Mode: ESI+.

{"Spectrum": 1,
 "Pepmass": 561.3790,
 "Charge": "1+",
 "ms2": [[81.070, 22, "C6H9+"], [95.086, 14, "C7H11+"], [105.070, 16, "C8H9+"], [119.086, 18, "C9H11+"], [121.101, 20, "C9H13+"], [123.117, 18, "C9H15+"], [133.101, 16, "C10H13+"], [135.117, 10, "C10H15+"], [145.101, 9, "C11H13+"], [147.117, 94, "C11H15+"], [149.132, 11, "C11H17+"], [159.116, 10, "C12H15+"], [161.132, 25, "C12H17+"], [165.127, 49, "C11H17O+"], [175.148, 13, "C13H19+"], [229.145, 8, "C12H21O4+"], [231.211, 12, "C17H27+"], [241.194, 53, "C18H25+"], [259.206, 100, "C18H27O+"], [267.159, 51, "C15H23O4+"], [277.215, 9, "C18H29O2+"], [285.170, 71, "C15H25O5+"], [315.231, 10, "C21H31O2+"], [333.242, 59, "C21H33O3+"], [336.300, 9], [336.334, 12], [525.364, 9], [543.367, 14, "C33H51O6+ (loss of H2O)"]]}
ID: Composition C33H53O7+; not identified further. Confidence 0.90. Retention 7.3 min.

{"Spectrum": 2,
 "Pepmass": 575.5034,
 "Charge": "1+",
 "ms2": [[55.055, 5, "C4H7+"], [57.071, 26, "C4H9+"], [67.055, 25, "C5H7+"], [69.071, 13, "C5H9+"], [71.086, 23, "C5H11+"], [79.055, 4, "C6H7+"], [81.070, 41, "C6H9+"], [83.086, 18, "C6H11+"], [85.102, 18, "C6H13+"], [93.070, 7, "C7H9+"], [95.086, 46, "C7H11+"], [97.102, 12, "C7H13+"], [107.086, 7, "C8H11+"], [109.101, 25, "C8H13+"], [111.117, 4, "C8H15+"], [121.101, 7, "C9H13+"], [123.117, 16, "C9H15+"], [133.101, 5, "C10H13+"], [135.117, 5, "C10H15+"], [137.133, 7, "C10H17+"], [147.117, 3, "C11H15+"], [149.132, 4, "C11H17+"], [161.132, 4, "C12H17+"], [163.148, 4, "C12H19+"], [175.148, 4, "C13H19+"], [239.237, 10, "C16H31O+"], [263.237, 9, "C18H31O+"], [575.503, 100, "C37H67O4+ (precursor)"]]}
ID: Composition C37H67O4+; not identified further. Class: Glycerolipids. Confidence 1.00. Retention 7.3 min.

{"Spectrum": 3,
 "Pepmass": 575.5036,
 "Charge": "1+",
 "ms2": [[55.055, 4, "C4H7+"], [57.071, 23, "C4H9+"], [67.055, 23, "C5H7+"], [69.071, 12, "C5H9+"], [71.086, 23, "C5H11+"], [79.055, 4, "C6H7+"], [81.070, 38, "C6H9+"], [83.086, 18, "C6H11+"], [85.102, 15, "C6H13+"], [93.070, 7, "C7H9+"], [95.086, 43, "C7H11+"], [97.102, 11, "C7H13+"], [107.086, 6, "C8H11+"], [109.101, 25, "C8H13+"], [111.117, 4, "C8H15+"], [119.086, 3, "C9H11+"], [121.101, 6, "C9H13+"], [123.117, 17, "C9H15+"], [133.101, 6, "C10H13+"], [135.117, 4, "C10H15+"], [137.132, 6, "C10H17+"], [147.117, 4, "C11H15+"], [149.132, 3, "C11H17+"], [161.132, 3, "C12H17+"], [175.148, 4, "C13H19+"], [239.237, 11, "C16H31O+"], [263.237, 10, "C18H31O+"], [575.503, 100, "C37H67O4+ (precursor)"]]}
ID: Composition C37H67O4+; not identified further. Class: Glycerolipids. Confidence 1.00. Retention 7.3 min.

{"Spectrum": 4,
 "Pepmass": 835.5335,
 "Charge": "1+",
 "ms2": [[67.055, 6, "C5H7+"], [71.086, 6, "C5H11+"], [81.070, 10, "C6H9+"], [83.086, 5, "C6H11+"], [85.102, 4, "C6H13+"], [95.086, 13, "C7H11+"], [97.102, 3], [109.102, 8, "C8H13+"], [123.117, 6, "C9H15+"], [239.237, 5, "C16H31O+"], [263.237, 5, "C18H31O+"], [313.273, 5, "C19H37O3+"], [575.503, 100, "C37H67O4+"]]}
ID: Ion C43H80O13P+, likely [M+H]+ of C43H79O13P; structure open. Class: Glycerophospholipids. Confidence 0.97. Retention 7.3 min.

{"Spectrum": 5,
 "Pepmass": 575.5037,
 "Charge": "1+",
 "ms2": [[55.055, 5, "C4H7+"], [57.071, 23, "C4H9+"], [67.055, 21, "C5H7+"], [69.071, 11, "C5H9+"], [71.086, 22, "C5H11+"], [79.055, 4, "C6H7+"], [81.070, 36, "C6H9+"], [83.086, 17, "C6H11+"], [85.102, 15, "C6H13+"], [93.070, 8, "C7H9+"], [95.086, 40, "C7H11+"], [97.102, 11, "C7H13+"], [107.086, 6, "C8H11+"], [109.101, 24, "C8H13+"], [111.117, 4, "C8H15+"], [121.101, 6, "C9H13+"], [123.117, 15, "C9H15+"], [133.101, 5, "C10H13+"], [135.117, 5, "C10H15+"], [137.132, 7, "C10H17+"], [147.117, 4, "C11H15+"], [149.133, 4, "C11H17+"], [151.148, 3, "C11H19+"], [161.133, 3, "C12H17+"], [175.148, 4, "C13H19+"], [239.237, 10, "C16H31O+"], [263.237, 9, "C18H31O+"], [575.503, 100, "C37H67O4+ (precursor)"]]}
ID: Composition C37H67O4+; not identified further. Class: Glycerolipids. Confidence 1.00. Retention 7.3 min.

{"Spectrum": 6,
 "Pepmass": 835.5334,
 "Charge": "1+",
 "ms2": [[67.055, 5, "C5H7+"], [71.086, 6, "C5H11+"], [81.070, 12, "C6H9+"], [83.086, 6, "C6H11+"], [85.102, 4, "C6H13+"], [95.086, 12, "C7H11+"], [109.101, 8, "C8H13+"], [123.117, 6, "C9H15+"], [239.237, 5, "C16H31O+"], [263.236, 5, "C18H31O+"], [313.274, 5, "C19H37O3+"], [575.503, 100, "C37H67O4+"]]}
ID: Ion C43H80O13P+, likely [M+H]+ of C43H79O13P; structure open. Class: Glycerophospholipids. Confidence 0.97. Retention 7.3 min.

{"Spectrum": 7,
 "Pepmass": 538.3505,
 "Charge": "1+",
 "ms2": [[86.097, 5, "C5H12N+"], [104.107, 91, "C5H14NO+"], [184.073, 100, "C5H15NO4P+"], [502.329, 9, "C26H49NO6P+ (loss of 2 H2O)"], [520.340, 55, "C26H51NO7P+ (loss of H2O)"], [538.353, 4, "C26H53NO8P+ (precursor)"]]}
ID: [M+H]+ of LPC 18:1;O, C26H52NO8P. Confidence 0.90. Retention 7.3 min.

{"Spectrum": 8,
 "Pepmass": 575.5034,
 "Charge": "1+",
 "ms2": [[55.055, 5, "C4H7+"], [57.071, 23, "C4H9+"], [67.055, 22, "C5H7+"], [69.071, 11, "C5H9+"], [71.086, 21, "C5H11+"], [79.055, 5, "C6H7+"], [81.070, 36, "C6H9+"], [83.086, 16, "C6H11+"], [85.102, 17, "C6H13+"], [93.070, 6, "C7H9+"], [95.086, 42, "C7H11+"], [97.102, 9, "C7H13+"], [107.086, 6, "C8H11+"], [109.101, 23, "C8H13+"], [111.117, 3, "C8H15+"], [121.101, 7, "C9H13+"], [123.117, 16, "C9H15+"], [133.101, 5, "C10H13+"], [135.117, 4, "C10H15+"], [137.133, 8, "C10H17+"], [147.117, 3, "C11H15+"], [149.132, 3, "C11H17+"], [161.133, 4, "C12H17+"], [163.148, 4, "C12H19+"], [175.148, 3, "C13H19+"], [239.237, 11, "C16H31O+"], [263.237, 9, "C18H31O+"], [575.503, 100, "C37H67O4+ (precursor)"]]}
ID: Composition C37H67O4+; not identified further. Class: Glycerolipids. Confidence 1.00. Retention 7.4 min.

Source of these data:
Species: Robinia hispida
Mass spectrometer: Orbitrap Fusion
Study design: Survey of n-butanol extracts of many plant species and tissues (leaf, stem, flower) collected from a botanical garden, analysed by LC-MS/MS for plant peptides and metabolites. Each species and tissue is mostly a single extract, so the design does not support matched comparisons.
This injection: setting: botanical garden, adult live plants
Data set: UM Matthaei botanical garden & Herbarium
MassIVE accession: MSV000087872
